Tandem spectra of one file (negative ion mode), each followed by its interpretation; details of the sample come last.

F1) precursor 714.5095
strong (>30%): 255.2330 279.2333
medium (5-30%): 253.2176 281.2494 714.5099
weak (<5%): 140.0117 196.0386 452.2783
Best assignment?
Fragments are those of a phosphatidylethanolamine. Mass fits PE 34:2, C39H74NO8P, as [M-H]-.
Annotated peaks: 714.5099: precursor; 281.2494: C18H33O2-; 279.2333: C18H31O2-; 255.2330: C16H31O2-; 253.2176: C16H29O2-; 140.0117: C2H7NO4P-

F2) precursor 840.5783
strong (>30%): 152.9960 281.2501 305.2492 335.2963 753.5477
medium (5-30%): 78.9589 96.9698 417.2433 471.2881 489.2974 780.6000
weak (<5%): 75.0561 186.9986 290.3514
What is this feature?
[M-H]- of PS 18:1_22:2, C46H84NO10P (rule-based lipid annotation).
Annotated peaks: 489.2974: C25H46O7P-; 471.2881: C25H44O6P-; 335.2963: C22H39O2-; 305.2492: C20H33O2-; 281.2501: C18H33O2-; 152.9960: C3H6O5P-; 96.9698: H2O4P-; 78.9589: O3P-

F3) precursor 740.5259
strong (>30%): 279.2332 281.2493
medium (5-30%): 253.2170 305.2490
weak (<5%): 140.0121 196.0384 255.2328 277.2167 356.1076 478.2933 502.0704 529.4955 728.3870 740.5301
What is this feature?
Level 3: PE 18:1_18:2 | C41H76NO8P | [M-H]-. Double-bond positions are not determined.
Annotated peaks: 740.5301: precursor; 305.2490: C20H33O2-; 281.2493: C18H33O2-; 279.2332: C18H31O2-; 255.2328: C16H31O2-; 253.2170: C16H29O2-

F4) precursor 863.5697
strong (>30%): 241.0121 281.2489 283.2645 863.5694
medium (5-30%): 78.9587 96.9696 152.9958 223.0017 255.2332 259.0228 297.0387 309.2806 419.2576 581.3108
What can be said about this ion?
Level 3: PI 18:0_18:1 | C45H85O13P | [M-H]-.
Annotated peaks: 863.5694: precursor; 581.3108: C27H50O11P-; 309.2806: C20H37O2-; 297.0387: C9H14O9P-; 283.2645: C18H35O2-; 281.2489: C18H33O2-; 259.0228: C6H12O9P-; 255.2332: C16H31O2-; 241.0121: C6H10O8P-; 223.0017: C6H8O7P-; 152.9958: C3H6O5P-; 96.9696: H2O4P-; 78.9587: O3P-

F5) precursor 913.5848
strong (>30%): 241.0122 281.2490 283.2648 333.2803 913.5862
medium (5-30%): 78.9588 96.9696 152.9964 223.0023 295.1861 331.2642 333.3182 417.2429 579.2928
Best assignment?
PI 40:4, C49H87O13P, [M-H]-; phosphatidylinositol by its class-specific fragments.
Annotated peaks: 913.5862: precursor; 579.2928: C27H48O11P-; 333.2803: C22H37O2-; 331.2642: C22H35O2-; 283.2648: C18H35O2-; 281.2490: C18H33O2-; 241.0122: C6H10O8P-; 223.0023: C6H8O7P-; 152.9964: C3H6O5P-; 96.9696: H2O4P-; 78.9588: O3P-

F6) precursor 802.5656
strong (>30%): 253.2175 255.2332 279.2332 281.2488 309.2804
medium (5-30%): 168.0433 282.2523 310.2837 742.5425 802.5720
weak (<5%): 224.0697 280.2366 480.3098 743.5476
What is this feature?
Fragments are those of a phosphatidylcholine. Mass fits PC 34:2, C42H80NO8P, as [M+HCOO]-.
Annotated peaks: 742.5425: C41H77NO8P-; 480.3098: C23H47NO7P-; 309.2804: C20H37O2-; 281.2488: C18H33O2-; 279.2332: C18H31O2-; 255.2332: C16H31O2-; 253.2175: C16H29O2-; 168.0433: C4H11NO4P-

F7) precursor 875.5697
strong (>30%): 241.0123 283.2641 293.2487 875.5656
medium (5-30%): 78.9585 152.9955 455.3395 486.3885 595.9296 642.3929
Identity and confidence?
[M-H]- of PI 18:0_19:2, C46H85O13P (rule-based lipid annotation). Double-bond positions are not determined.
Annotated peaks: 875.5656: precursor; 642.3929: C34H59O9P-•; 455.3395: C26H47O6-; 293.2487: C19H33O2-; 283.2641: C18H35O2-; 241.0123: C6H10O8P-; 152.9955: C3H6O5P-; 78.9585: O3P-

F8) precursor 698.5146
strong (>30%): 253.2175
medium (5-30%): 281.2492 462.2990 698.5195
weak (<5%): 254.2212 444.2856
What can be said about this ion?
[M-H]- of PE O-34:3, C39H74NO7P. Confidence 0.98.
Annotated peaks: 698.5195: precursor; 462.2990: C23H45NO6P-; 281.2492: C18H33O2-; 253.2175: C16H29O2-

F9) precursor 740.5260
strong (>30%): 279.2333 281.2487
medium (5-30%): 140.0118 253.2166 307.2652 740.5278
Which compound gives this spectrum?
Head-group and chain ions give phosphatidylethanolamine: PE 18:1_18:2, C41H76NO8P, [M-H]-.
Annotated peaks: 740.5278: precursor; 307.2652: C20H35O2-; 281.2487: C18H33O2-; 279.2333: C18H31O2-; 253.2166: C16H29O2-; 140.0118: C2H7NO4P-

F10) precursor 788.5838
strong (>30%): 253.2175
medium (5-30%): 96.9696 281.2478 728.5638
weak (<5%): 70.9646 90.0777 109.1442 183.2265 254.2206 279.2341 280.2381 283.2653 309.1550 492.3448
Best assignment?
C43H83NO9P-; most likely C42H82NO7P as [M+HCOO]-. No structure assigned. Class: Glycerophospholipids. Confidence 0.95.
Annotated peaks: 728.5638: C41H79NO7P-; 492.3448: C25H51NO6P-; 283.2653: C18H35O2-; 281.2478: C18H33O2-; 279.2341: C18H31O2-; 253.2175: C16H29O2-; 96.9696: H2O4P-

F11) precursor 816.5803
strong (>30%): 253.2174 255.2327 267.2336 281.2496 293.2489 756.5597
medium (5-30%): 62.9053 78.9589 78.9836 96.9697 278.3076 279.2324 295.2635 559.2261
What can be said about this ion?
Lipid: PC 35:2 (C43H82NO8P, [M+HCOO]-).
Annotated peaks: 295.2635: C19H35O2-; 293.2489: C19H33O2-; 281.2496: C18H33O2-; 279.2324: C18H31O2-; 267.2336: C17H31O2-; 255.2327: C16H31O2-; 253.2174: C16H29O2-; 96.9697: H2O4P-; 78.9589: O3P-

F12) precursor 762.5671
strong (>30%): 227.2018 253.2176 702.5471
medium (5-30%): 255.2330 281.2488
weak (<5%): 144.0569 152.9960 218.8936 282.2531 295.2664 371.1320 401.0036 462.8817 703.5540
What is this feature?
C41H81NO9P-; most likely C40H80NO7P as [M+HCOO]-. No structure assigned. Class: Glycerophospholipids. Confidence 0.96.
Annotated peaks: 702.5471: C39H77NO7P-; 281.2488: C18H33O2-; 255.2330: C16H31O2-; 253.2176: C16H29O2-; 227.2018: C14H27O2-

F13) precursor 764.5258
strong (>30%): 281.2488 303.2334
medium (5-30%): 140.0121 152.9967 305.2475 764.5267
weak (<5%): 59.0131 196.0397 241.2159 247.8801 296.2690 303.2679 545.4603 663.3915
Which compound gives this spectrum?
Head-group and chain ions give phosphatidylethanolamine: PE 18:1_20:4, C43H76NO8P, [M-H]-. Double-bond positions are not determined.
Annotated peaks: 764.5267: precursor; 305.2475: C20H33O2-; 303.2334: C20H31O2-; 281.2488: C18H33O2-; 152.9967: C3H6O5P-; 140.0121: C2H7NO4P-

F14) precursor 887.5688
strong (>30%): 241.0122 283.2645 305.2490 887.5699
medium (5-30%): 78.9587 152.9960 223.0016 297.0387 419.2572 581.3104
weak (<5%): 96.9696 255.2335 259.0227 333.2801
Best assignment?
phosphatidylinositol; PI 18:0_20:3; C47H85O13P; [M-H]-. Chain lengths come from the fragments; sn-positions and double-bond positions are open.
Annotated peaks: 887.5699: precursor; 581.3104: C27H50O11P-; 419.2572: C21H40O6P-; 333.2801: C22H37O2-; 305.2490: C20H33O2-; 297.0387: C9H14O9P-; 283.2645: C18H35O2-; 259.0227: C6H12O9P-; 255.2335: C16H31O2-; 241.0122: C6H10O8P-; 223.0016: C6H8O7P-; 152.9960: C3H6O5P-; 96.9696: H2O4P-; 78.9587: O3P-

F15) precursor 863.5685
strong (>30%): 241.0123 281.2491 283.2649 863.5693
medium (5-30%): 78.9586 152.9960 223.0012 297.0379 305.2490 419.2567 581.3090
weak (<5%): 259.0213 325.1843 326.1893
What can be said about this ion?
Fragments are those of a phosphatidylinositol. Mass fits PI 18:0_18:1, C45H85O13P, as [M-H]-. Double-bond positions are not determined.
Annotated peaks: 863.5693: precursor; 581.3090: C27H50O11P-; 419.2567: C21H40O6P-; 305.2490: C20H33O2-; 297.0379: C9H14O9P-; 283.2649: C18H35O2-; 281.2491: C18H33O2-; 241.0123: C6H10O8P-; 223.0012: C6H8O7P-; 152.9960: C3H6O5P-; 78.9586: O3P-

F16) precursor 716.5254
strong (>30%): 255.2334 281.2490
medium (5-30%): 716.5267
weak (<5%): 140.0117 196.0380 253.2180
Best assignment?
Level 3: PE 16:0_18:1 | C39H76NO8P | [M-H]-. Double-bond positions are not determined.
Annotated peaks: 716.5267: precursor; 281.2490: C18H33O2-; 255.2334: C16H31O2-

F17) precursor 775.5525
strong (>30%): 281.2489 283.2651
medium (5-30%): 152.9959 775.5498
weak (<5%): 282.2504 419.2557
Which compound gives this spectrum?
Level 3: PG 18:0_18:1 | C42H81O10P | [M-H]-. Double-bond positions are not determined.
Annotated peaks: 775.5498: precursor; 283.2651: C18H35O2-; 281.2489: C18H33O2-; 152.9959: C3H6O5P-

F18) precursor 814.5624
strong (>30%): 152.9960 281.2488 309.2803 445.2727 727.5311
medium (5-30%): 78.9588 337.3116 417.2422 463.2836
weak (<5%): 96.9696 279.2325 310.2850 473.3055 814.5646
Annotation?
[M-H]- of PS 18:1_20:1, C44H82NO10P (rule-based lipid annotation).
Annotated peaks: 814.5646: precursor; 727.5311: C41H76O8P-; 463.2836: C23H44O7P-; 445.2727: C23H42O6P-; 337.3116: C22H41O2-; 309.2803: C20H37O2-; 281.2488: C18H33O2-; 152.9960: C3H6O5P-; 96.9696: H2O4P-; 78.9588: O3P-

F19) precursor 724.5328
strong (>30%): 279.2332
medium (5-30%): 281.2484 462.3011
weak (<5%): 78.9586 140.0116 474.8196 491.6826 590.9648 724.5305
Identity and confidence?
C41H75NO7P-; most likely C41H76NO7P as [M-H]-. No structure assigned. Class: Glycerophospholipids. Confidence 0.99.
Annotated peaks: 724.5305: precursor; 462.3011: C23H45NO6P-; 281.2484: C18H33O2-; 279.2332: C18H31O2-

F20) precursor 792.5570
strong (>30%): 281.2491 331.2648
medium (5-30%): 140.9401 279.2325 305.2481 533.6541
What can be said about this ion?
C45H79NO8P-; most likely C45H80NO8P as [M-H]-. No structure assigned. Class: Glycerophospholipids. Confidence 0.97.
Annotated peaks: 331.2648: C22H35O2-; 305.2481: C20H33O2-; 281.2491: C18H33O2-; 279.2325: C18H31O2-

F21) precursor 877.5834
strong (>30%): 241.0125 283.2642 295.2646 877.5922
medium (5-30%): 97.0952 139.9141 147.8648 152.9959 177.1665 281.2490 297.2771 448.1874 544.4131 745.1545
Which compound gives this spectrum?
Lipid: PI 18:0_19:1 (C46H87O13P, [M-H]-).
Annotated peaks: 877.5922: precursor; 544.4131: C34H56O5-•; 448.1874: C20H33O9P-•; 295.2646: C19H35O2-; 283.2642: C18H35O2-; 281.2490: C18H33O2-; 241.0125: C6H10O8P-; 152.9959: C3H6O5P-

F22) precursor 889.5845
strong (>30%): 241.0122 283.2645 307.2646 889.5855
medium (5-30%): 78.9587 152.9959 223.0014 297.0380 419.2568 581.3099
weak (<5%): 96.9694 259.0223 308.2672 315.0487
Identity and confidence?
Level 3: PI 18:0_20:2 | C47H87O13P | [M-H]-. Double-bond positions are not determined.
Annotated peaks: 889.5855: precursor; 581.3099: C27H50O11P-; 419.2568: C21H40O6P-; 307.2646: C20H35O2-; 297.0380: C9H14O9P-; 283.2645: C18H35O2-; 241.0122: C6H10O8P-; 223.0014: C6H8O7P-; 152.9959: C3H6O5P-; 78.9587: O3P-

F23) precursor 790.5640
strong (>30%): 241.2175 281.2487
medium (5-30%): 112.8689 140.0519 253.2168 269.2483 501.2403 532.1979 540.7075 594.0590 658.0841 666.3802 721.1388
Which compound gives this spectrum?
[M+HCOO]- of PC 33:1, C41H80NO8P. Confidence 0.93.
Annotated peaks: 281.2487: C18H33O2-; 269.2483: C17H33O2-; 253.2168: C16H29O2-; 241.2175: C15H29O2-

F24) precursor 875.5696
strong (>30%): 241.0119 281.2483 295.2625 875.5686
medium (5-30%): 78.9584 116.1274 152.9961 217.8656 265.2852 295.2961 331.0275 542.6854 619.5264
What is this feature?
PI 18:1_19:1, C46H85O13P, [M-H]-; phosphatidylinositol by its class-specific fragments. Chain lengths come from the fragments; sn-positions and double-bond positions are open.
Annotated peaks: 875.5686: precursor; 281.2483: C18H33O2-; 241.0119: C6H10O8P-; 152.9961: C3H6O5P-; 78.9584: O3P-

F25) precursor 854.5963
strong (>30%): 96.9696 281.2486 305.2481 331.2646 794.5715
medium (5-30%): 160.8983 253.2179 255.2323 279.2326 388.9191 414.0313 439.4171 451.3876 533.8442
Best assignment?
[M+HCOO]- of PC 18:1_20:3, C46H84NO8P (rule-based lipid annotation). Chain lengths come from the fragments; sn-positions and double-bond positions are open.
Annotated peaks: 794.5715: C45H81NO8P-; 439.4171: C28H55O3-; 331.2646: C22H35O2-; 305.2481: C20H33O2-; 281.2486: C18H33O2-; 279.2326: C18H31O2-; 255.2323: C16H31O2-; 253.2179: C16H29O2-; 96.9696: H2O4P-

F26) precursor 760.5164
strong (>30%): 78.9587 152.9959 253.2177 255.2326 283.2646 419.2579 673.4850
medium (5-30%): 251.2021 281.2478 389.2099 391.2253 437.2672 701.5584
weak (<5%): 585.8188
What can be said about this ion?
Fragments are those of a phosphatidylserine. Mass fits PS 34:1, C40H76NO10P, as [M-H]-.
Annotated peaks: 437.2672: C21H42O7P-; 419.2579: C21H40O6P-; 391.2253: C19H36O6P-; 389.2099: C19H34O6P-; 283.2646: C18H35O2-; 281.2478: C18H33O2-; 255.2326: C16H31O2-; 253.2177: C16H29O2-; 251.2021: C16H27O2-; 152.9959: C3H6O5P-; 78.9587: O3P-

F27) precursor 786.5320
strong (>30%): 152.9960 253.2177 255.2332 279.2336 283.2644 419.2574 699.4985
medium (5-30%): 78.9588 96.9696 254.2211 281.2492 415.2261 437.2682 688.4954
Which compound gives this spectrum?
PS 36:2, C42H78NO10P, [M-H]-; phosphatidylserine by its class-specific fragments.
Annotated peaks: 699.4985: C39H72O8P-; 688.4954: C37H71NO8P-; 437.2682: C21H42O7P-; 419.2574: C21H40O6P-; 415.2261: C21H36O6P-; 283.2644: C18H35O2-; 281.2492: C18H33O2-; 279.2336: C18H31O2-; 255.2332: C16H31O2-; 253.2177: C16H29O2-; 152.9960: C3H6O5P-; 96.9696: H2O4P-; 78.9588: O3P-

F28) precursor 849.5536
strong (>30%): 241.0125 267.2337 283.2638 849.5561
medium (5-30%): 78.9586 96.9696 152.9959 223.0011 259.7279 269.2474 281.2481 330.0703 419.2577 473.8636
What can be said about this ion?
phosphatidylinositol; PI 17:1_18:0; C44H83O13P; [M-H]-.
Annotated peaks: 849.5561: precursor; 283.2638: C18H35O2-; 281.2481: C18H33O2-; 267.2337: C17H31O2-; 241.0125: C6H10O8P-; 223.0011: C6H8O7P-; 152.9959: C3H6O5P-; 96.9696: H2O4P-; 78.9586: O3P-

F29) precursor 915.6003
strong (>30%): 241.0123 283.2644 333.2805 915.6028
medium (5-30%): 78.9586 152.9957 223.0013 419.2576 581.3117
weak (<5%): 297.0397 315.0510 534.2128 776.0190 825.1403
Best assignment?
[M-H]- of PI 18:0_22:3, C49H89O13P (rule-based lipid annotation). Chain lengths come from the fragments; sn-positions and double-bond positions are open.
Annotated peaks: 915.6028: precursor; 581.3117: C27H50O11P-; 419.2576: C21H40O6P-; 333.2805: C22H37O2-; 315.0510: C16H11O7-; 297.0397: C16H9O6-; 283.2644: C18H35O2-; 241.0123: C6H10O8P-; 223.0013: C6H8O7P-; 152.9957: C3H6O5P-; 78.9586: O3P-

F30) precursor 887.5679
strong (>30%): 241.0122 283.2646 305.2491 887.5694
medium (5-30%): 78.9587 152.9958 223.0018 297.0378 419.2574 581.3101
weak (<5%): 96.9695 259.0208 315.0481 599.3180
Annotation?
Head-group and chain ions give phosphatidylinositol: PI 18:0_20:3, C47H85O13P, [M-H]-. Double-bond positions are not determined.
Annotated peaks: 887.5694: precursor; 599.3180: C27H52O12P-; 581.3101: C27H50O11P-; 419.2574: C21H40O6P-; 305.2491: C20H33O2-; 297.0378: C9H14O9P-; 283.2646: C18H35O2-; 241.0122: C6H10O8P-; 223.0018: C6H8O7P-; 152.9958: C3H6O5P-; 96.9695: H2O4P-; 78.9587: O3P-

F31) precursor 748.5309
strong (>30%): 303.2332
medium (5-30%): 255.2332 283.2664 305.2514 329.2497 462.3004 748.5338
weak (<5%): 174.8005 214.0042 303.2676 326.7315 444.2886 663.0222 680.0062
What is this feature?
C43H75NO7P-; most likely C43H76NO7P as [M-H]-. No structure assigned. Class: Glycerophospholipids. Confidence 0.95.
Annotated peaks: 748.5338: precursor; 462.3004: C23H45NO6P-; 444.2886: C23H43NO5P-; 329.2497: C22H33O2-; 303.2332: C20H31O2-; 255.2332: C16H31O2-

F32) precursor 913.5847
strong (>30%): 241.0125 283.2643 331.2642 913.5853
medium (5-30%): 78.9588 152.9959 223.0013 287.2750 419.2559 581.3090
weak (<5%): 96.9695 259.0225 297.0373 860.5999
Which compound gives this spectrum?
phosphatidylinositol; PI 18:0_22:4; C49H87O13P; [M-H]-. Chain lengths come from the fragments; sn-positions and double-bond positions are open.
Annotated peaks: 913.5853: precursor; 581.3090: C27H50O11P-; 419.2559: C21H40O6P-; 331.2642: C22H35O2-; 297.0373: C9H14O9P-; 287.2750: C21H35-; 283.2643: C18H35O2-; 259.0225: C6H12O9P-; 241.0125: C6H10O8P-; 223.0013: C6H8O7P-; 152.9959: C3H6O5P-; 96.9695: H2O4P-; 78.9588: O3P-

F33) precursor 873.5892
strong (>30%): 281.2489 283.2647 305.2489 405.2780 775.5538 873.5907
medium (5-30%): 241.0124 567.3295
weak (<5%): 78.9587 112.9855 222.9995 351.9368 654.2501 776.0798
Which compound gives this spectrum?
C47H86O12P-; most likely C47H87O12P as [M-H]-. No structure assigned. Class: Glycerophospholipids. Confidence 0.99.
Annotated peaks: 873.5907: precursor; 567.3295: C27H52O10P-; 405.2780: C21H42O5P-; 305.2489: C20H33O2-; 283.2647: C18H35O2-; 281.2489: C18H33O2-; 241.0124: C6H10O8P-

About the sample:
Sample origin: Homo sapiens
Mass spectrometer: Thermo Q Exactive Orbitrap
Extract: butanol-methanol (1:1)
Method: negative polarity, reversed-phase C18
Material: LNCaP AI cells
Strain: LNCaP AI
Sample: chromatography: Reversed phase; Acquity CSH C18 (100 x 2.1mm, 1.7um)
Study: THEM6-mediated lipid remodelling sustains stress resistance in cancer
